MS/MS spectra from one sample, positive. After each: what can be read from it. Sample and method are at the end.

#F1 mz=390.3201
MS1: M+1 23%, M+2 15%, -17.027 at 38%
355.2831:31[C21H39O4+] 299.2573:23[C18H35O3+] 263.2368:33[C18H31O+] 253.2522:32[C17H33O+] 245.2262:42[C18H29+] 235.2419:23 163.1478:26[C12H19+] 155.1428:64[C10H19O+] 147.1164:23[C11H15+] 141.1272:30[C9H17O+] 137.1323:32[C10H17+] 135.1168:25[C10H15+] 123.1168:56[C9H15+] 121.1012:24[C9H13+] 119.0491:35[C8H7O+] 113.0963:49[C7H13O+] 111.1170:43[C8H15+] 109.1014:59[C8H13+] 105.0700:33[C8H9+] 99.0806:23[C6H11O+] 97.1015:81[C7H13+] 95.0858:100[C7H11+] 85.1016:47[C6H13+] 83.0860:74[C6H11+] 81.0703:69[C6H9+] 71.0861:44[C5H11+] 69.0705:45[C5H9+] 67.0548:24[C5H7+]
The ion is C21H44NO5+. Estimated probability 0.99. Retention time: 1.6 min. Energy setting: 35.

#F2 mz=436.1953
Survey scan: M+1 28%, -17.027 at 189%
129.0546:3 119.0492:100[C8H7O+]
C22H30NO8+; most likely C22H26O8 as [M+NH4]+. No structure assigned. Estimated probability 0.99. Retention time: 1.7 min. Energy setting: 35.

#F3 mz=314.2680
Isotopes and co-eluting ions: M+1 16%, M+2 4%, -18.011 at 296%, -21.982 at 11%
298.3099:14 245.2258:4 216.1225:17 176.0918:5 155.1433:4 147.1166:4 141.1273:4[C9H17O+] 133.1012:4 123.1167:10[C9H15+] 109.1012:7[C8H13+] 106.0864:100 102.0915:22 97.1015:6[C7H13+] 95.0858:10[C7H11+] 88.0761:36 85.1016:13[C6H13+] 83.0859:6[C6H11+] 81.0703:8[C6H9+] 71.0861:18[C5H11+] 70.0657:9 69.0704:6[C5H9+] 67.0548:3 57.0706:10[C4H9+]
The ion is C18H36NO3+. Estimated probability 0.99. Retention time: 1.7 min. Energy setting: 35.

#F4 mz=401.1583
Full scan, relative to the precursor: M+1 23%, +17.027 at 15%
119.0493:100[C8H7O+]
C22H25O7+; most likely C22H24O7 as [M+H]+. No structure assigned. Likely class: Benzene and substituted derivatives. Estimated probability 0.95. Retention time: 1.8 min. Energy setting: 35.

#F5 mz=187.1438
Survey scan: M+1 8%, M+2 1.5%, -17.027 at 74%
170.1172:100[C9H16NO2+] 153.0907:17 152.1067:8[C9H14NO+] 142.1225:19[C8H16NO+] 135.0802:18 125.0961:25[C8H13O+] 124.1121:8[C8H14N+] 123.0805:3 109.1012:3 107.0857:18[C8H11+] 97.1015:14[C7H13+] 83.0860:7[C6H11+] 81.0703:3
The ion is C9H19N2O2+. Estimated probability 1.00. Retention time: 2.2 min. Energy setting: 35.
Structure candidates for C9H18N2O2 [M+H]+, most likely first: nonanediamide, NC(=O)CCCCCCCC(N)=O 0.37; something else 0.63

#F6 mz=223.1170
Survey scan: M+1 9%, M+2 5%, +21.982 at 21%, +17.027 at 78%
182.0294:9 181.0263:4 149.0808:5[C6H13O4+] 149.0238:6 131.0703:100[C6H11O3+] 113.0601:4[C6H9O2+] 105.0338:6[C7H5O+] 101.0600:15[C5H9O2+] 93.0550:26[C3H9O3+] 87.0446:20[C4H7O2+] 85.0653:24[C5H9O+] 83.0497:4[C5H7O+] 75.0447:89[C3H7O2+] 59.0499:4 57.0343:34[C3H5O+]
C9H19O6+; most likely C9H18O6 as [M+H]+. No structure assigned. Estimated probability 0.98. Retention time: 2.4 min. Energy setting: 35.
Structure candidates for C9H18O6 [M+H]+, most likely first: OCC(O)COCC1COC(CO)CO1 0.16; OCC(O)COCC(O)COCC1CO1 (in silico) 0.07; 3-[3-hydroxy-2-(oxiran-2-ylmethoxy)propoxy]propane-1,2-diol, OCC(O)COCC(CO)OCC1CO1 0.07; OCC(O)COCC1COCC(CO)O1 0.04; something else 0.66

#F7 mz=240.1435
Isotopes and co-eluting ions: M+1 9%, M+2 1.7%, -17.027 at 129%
194.1371:4 149.0807:7[C6H13O4+] 131.0702:100[C6H11O3+] 113.0600:5[C6H9O2+] 101.0600:7[C5H9O2+] 93.0550:24[C3H9O3+] 87.0445:5[C4H7O2+] 75.0446:45[C3H7O2+] 57.0342:11[C3H5O+]
Best ion formula, uncertain: C9H22NO6+. Estimated probability 0.86. Retention time: 2.4 min. Energy setting: 35.

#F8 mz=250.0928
217.1072:39 206.1171:7 199.0949:7 193.0170:6 173.0807:68 155.0698:32 148.0759:15 147.0651:9 143.0702:7 137.0657:7 136.0616:100[C5H6N5+] 129.0554:18[C6H9O3+] 117.0553:13[C5H9O3+] 111.0445:17[C6H7O2+] 107.0861:9 102.0921:11 101.0606:24[C5H9O2+] 89.0605:12[C4H9O2+] 59.9841:5 59.0499:6[C3H7O+] 50.9064:5 50.0299:5
The ion is C10H12N5O3+. Another ion of the same compound would help confirm this. Estimated probability 0.90. Retention time: 2.6 min. Energy setting: 35.

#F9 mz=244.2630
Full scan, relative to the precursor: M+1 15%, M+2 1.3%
244.2633:100[C15H34NO+ precursor] 226.2531:2[C15H32N+] 226.1070:1 102.0918:1[C5H12NO+] 85.1017:10[C6H13+] 85.0290:2 71.0862:14[C5H11+] 62.0607:25[C2H8NO+] 57.0706:9[C4H9+]
The ion is C15H34NO+. Estimated probability 1.00. Retention time: 2.7 min. Energy setting: 35.

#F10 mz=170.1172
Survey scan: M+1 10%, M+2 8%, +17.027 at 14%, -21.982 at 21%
170.1180:60[C9H16NO2+ precursor] 153.0908:16[C9H13O2+] 153.0307:5 152.1073:8[C9H14NO+] 152.0708:5 152.0348:7 142.1227:32[C8H16NO+] 135.0803:38[C9H11O+] 125.0961:95[C8H13O+] 124.1121:44[C8H14N+] 124.0757:13[C7H10NO+] 110.0715:48 109.1016:8[C8H13+] 107.0857:76[C8H11+] 100.1124:13[C6H14N+] 100.0763:7[C5H10NO+] 97.1015:100[C7H13+] 93.0704:15[C7H9+] 93.0579:6 92.0501:4[C6H6N+] 86.0604:14[C4H8NO+] 83.0860:58[C6H11+] 81.0703:13[C6H9+] 79.0547:25[C6H7+] 69.0706:6[C5H9+] 69.0343:6[C4H5O+] 67.0548:16[C5H7+] 57.0707:4
The ion is C9H16NO2+. Estimated probability 1.00. Retention time: 2.9 min. Energy setting: 35.

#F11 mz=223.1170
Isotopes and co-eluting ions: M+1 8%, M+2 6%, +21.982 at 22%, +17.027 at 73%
162.1283:3 149.0811:4 149.0231:14 131.0703:100[C6H11O3+] 120.0812:5 113.0598:5[C6H9O2+] 101.0600:12[C5H9O2+] 93.0551:26[C3H9O3+] 87.0446:16[C4H7O2+] 85.0654:13[C5H9O+] 83.0499:5[C5H7O+] 75.0447:80[C3H7O2+] 59.0499:5[C3H7O+] 57.0343:31[C3H5O+]
C9H19O6+; most likely C9H18O6 as [M+H]+. No structure assigned. Estimated probability 0.99. Retention time: 3.0 min. Energy setting: 35.
Structure candidates for C9H18O6 [M+H]+, most likely first: OCC(O)COCC1COC(CO)CO1 0.16; OCC(O)COCC(O)COCC1CO1 (in silico) 0.07; 3-[3-hydroxy-2-(oxiran-2-ylmethoxy)propoxy]propane-1,2-diol, OCC(O)COCC(CO)OCC1CO1 0.07; OCC(O)COCC1COCC(CO)O1 0.04; something else 0.66

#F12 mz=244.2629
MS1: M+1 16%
244.2633:100[C15H34NO+ precursor] 226.2526:4[C15H32N+] 226.1069:1 198.1113:1 185.0807:1 180.1743:1 85.1016:5[C6H13+] 85.0289:2 71.0861:7[C5H11+] 62.0607:15[C2H8NO+] 57.0706:5[C4H9+]
C15H34NO+; most likely C15H33NO as [M+H]+. No structure assigned. Estimated probability 0.96. Retention time: 3.1 min. Energy setting: 35.
Structure candidates for C15H33NO [M+H]+, most likely first: 2-(tridecan-2-ylamino)ethanol, CCCCCCCCCCCC(C)NCCO 0.15; something else 0.85

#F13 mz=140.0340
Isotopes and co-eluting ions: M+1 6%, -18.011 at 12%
140.0342:100[C6H6NO3+ precursor] 122.0432:1 122.0338:1 122.0238:7[C6H4NO2+] 112.0758:2 112.0396:10[C5H6NO2+] 94.0657:5
C6H6NO3+; most likely C6H5NO3 as [M+H]+. No structure assigned. Estimated probability 0.94. Retention time: 3.2 min. Energy setting: 35.
Structure candidates for C6H5NO3 [M+H]+, most likely first: 2-oxo-1H-pyridine-3-carboxylic acid, O=C(O)c1ccc[nH]c1=O 0.23; 5-hydroxy-6-oxo-1H-pyridine-2-carbaldehyde, O=Cc1ccc(O)c(=O)[nH]1 0.04; something else 0.73

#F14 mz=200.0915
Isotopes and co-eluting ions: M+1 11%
200.0914:14[C9H14NO4+ precursor] 182.1345:16 154.0861:18[C8H12NO2+] 142.1032:7 116.0708:100[C5H10NO2+] 85.0288:9[C4H5O2+] 70.0658:63[C4H8N+]
C9H14NO4+; most likely C9H13NO4 as [M+H]+. No structure assigned. Likely class: Carboxylic acids and derivatives. Estimated probability 0.98. Retention time: 3.4 min. Energy setting: 35.
Structure candidates for C9H13NO4 [M+H]+, most likely first: 1-(3-oxobutanoyl)pyrrolidine-2-carboxylic acid, CC(=O)CC(=O)N1CCCC1C(=O)O (in silico) 0.14; 1-(4-oxobutanoyl)pyrrolidine-2-carboxylic acid, O=CCCC(=O)N1CCCC1C(=O)O 0.06; (2-oxo-2-pyrrolidin-2-ylacetyl) propanoate, CCC(=O)OC(=O)C(=O)C1CCCN1 0.06; something else 0.74

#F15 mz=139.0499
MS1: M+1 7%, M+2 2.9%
139.0501:100[C6H7N2O2+ precursor] 121.0399:37[C6H5N2O+] 112.0395:41[C5H6NO2+] 111.0556:10[C5H7N2O+] 103.1097:3 56.9656:9 55.0670:3
C6H7N2O2+; most likely C6H6N2O2 as [M+H]+. No structure assigned. Estimated probability 0.84. Retention time: 3.7 min. Energy setting: 35.
Structure candidates for C6H6N2O2 [M+H]+, most likely first: 2-aminonicotinic acid, Nc1ncccc1C(=O)O 0.25; 5H-1,3-diazepine-6-carboxylic acid, O=C(O)C1=CN=CN=CC1 0.05; something else 0.70

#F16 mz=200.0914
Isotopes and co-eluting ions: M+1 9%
200.0913:13[C9H14NO4+ precursor] 154.0860:15[C8H12NO2+] 116.0708:100[C5H10NO2+] 102.0916:66[C5H12NO+] 85.0289:9[C4H5O2+] 84.0812:4 83.0496:12[C5H7O+] 70.0658:62[C4H8N+]
C9H14NO4+; most likely C9H13NO4 as [M+H]+. No structure assigned. Likely class: Carboxylic acids and derivatives. Estimated probability 0.96. Retention time: 3.7 min. Energy setting: 35.
Structure candidates for C9H13NO4 [M+H]+, most likely first: 1-(3-oxobutanoyl)pyrrolidine-2-carboxylic acid, CC(=O)CC(=O)N1CCCC1C(=O)O (in silico) 0.14; 1-(4-oxobutanoyl)pyrrolidine-2-carboxylic acid, O=CCCC(=O)N1CCCC1C(=O)O 0.06; (2-oxo-2-pyrrolidin-2-ylacetyl) propanoate, CCC(=O)OC(=O)C(=O)C1CCCN1 0.06; something else 0.74

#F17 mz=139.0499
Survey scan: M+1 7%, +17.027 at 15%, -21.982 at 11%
139.0500:100[C6H7N2O2+ precursor] 122.0721:6 121.0749:9 121.0401:17[C6H5N2O+] 112.0395:48[C5H6NO2+] 111.0555:9[C5H7N2O+] 95.0605:4[C5H7N2+] 83.0495:5[C5H7O+] 75.9904:4 71.0499:12[C4H7O+] 61.0389:3 58.9617:3 56.9656:5 51.9791:3
C6H7N2O2+; most likely C6H6N2O2 as [M+H]+. No structure assigned. Estimated probability 0.77. Retention time: 4.0 min. Energy setting: 35.
Structure candidates for C6H6N2O2 [M+H]+, most likely first: 2-aminonicotinic acid, Nc1ncccc1C(=O)O 0.24; 5H-1,3-diazepine-6-carboxylic acid, O=C(O)C1=CN=CN=CC1 0.05; something else 0.71

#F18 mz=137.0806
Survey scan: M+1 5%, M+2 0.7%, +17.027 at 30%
137.0804:3[C5H13O4+ precursor] 119.0704:35[C5H11O3+] 101.0601:11[C5H9O2+] 89.0602:8[C4H9O2+] 83.0497:32[C5H7O+] 71.0498:100[C4H7O+]
The ion is C5H13O4+. Estimated probability 1.00. Retention time: 4.2 min. Energy setting: 35.

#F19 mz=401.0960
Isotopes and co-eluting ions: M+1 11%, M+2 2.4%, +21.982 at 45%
201.0520:60[C5H14O6P+] 165.0310:6[C5H10O4P+] 137.0807:21[C5H13O4+] 119.0704:100[C5H11O3+] 101.0600:57[C5H9O2+] 89.0601:9[C4H9O2+] 83.0496:20[C5H7O+] 82.9897:7[H4O3P+] 71.0498:31[C4H7O+]
The ion is C10H27O12P2+. Estimated probability 0.91. Retention time: 5.2 min. Energy setting: 35.

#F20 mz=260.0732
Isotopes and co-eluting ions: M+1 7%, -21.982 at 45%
260.0747:100[C8H15NNaO7+ precursor] 242.0640:24[C8H13NNaO6+] 242.0436:4 183.9744:4 144.1018:4 143.0312:5[C4H8NaO4+] 140.0323:10[C4H7NNaO3+] 126.0776:5 84.0816:8[C5H10N+] 69.9610:2
C8H15NNaO7+; most likely C8H15NO7 as [M+Na]+. No structure assigned. Estimated probability 0.97. Retention time: 6.3 min. Energy setting: 35.
Structure candidates for C8H15NO7 [M+Na]+, most likely first: N-glycolyl-mannosamine, O=CC(NC(=O)CO)C(O)C(O)C(O)CO 0.06; O=C(CO)NC1C(O)OC(CO)C(O)C1O 0.05; O=CC(NCC(=O)O)C(O)C(O)C(O)CO 0.05; N-acetyl-glucosaminic acid, CC(=O)NC(C(=O)O)C(O)C(O)C(O)CO 0.04; something else 0.80

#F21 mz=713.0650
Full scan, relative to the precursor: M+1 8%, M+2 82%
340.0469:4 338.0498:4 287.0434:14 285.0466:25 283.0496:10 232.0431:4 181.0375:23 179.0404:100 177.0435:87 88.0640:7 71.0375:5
Unknown. Retention time: 6.8 min. Energy setting: 35.

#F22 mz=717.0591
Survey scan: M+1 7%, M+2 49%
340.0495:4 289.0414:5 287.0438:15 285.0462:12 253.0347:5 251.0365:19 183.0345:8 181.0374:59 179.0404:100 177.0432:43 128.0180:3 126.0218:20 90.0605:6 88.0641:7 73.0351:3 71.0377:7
Unassigned. Retention time: 7.2 min. Energy setting: 35.

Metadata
Organism or sample type: Mus musculus
Acquired on: Thermo Q Exactive Orbitrap
Health: diabetic pregnancy (hyperglycemic)
Genotype: Akita diabetic dam
Treatment: 13C-glucose infusion of dam for 3 hours
Time: embryonic day 10
Material: fetal heart
Data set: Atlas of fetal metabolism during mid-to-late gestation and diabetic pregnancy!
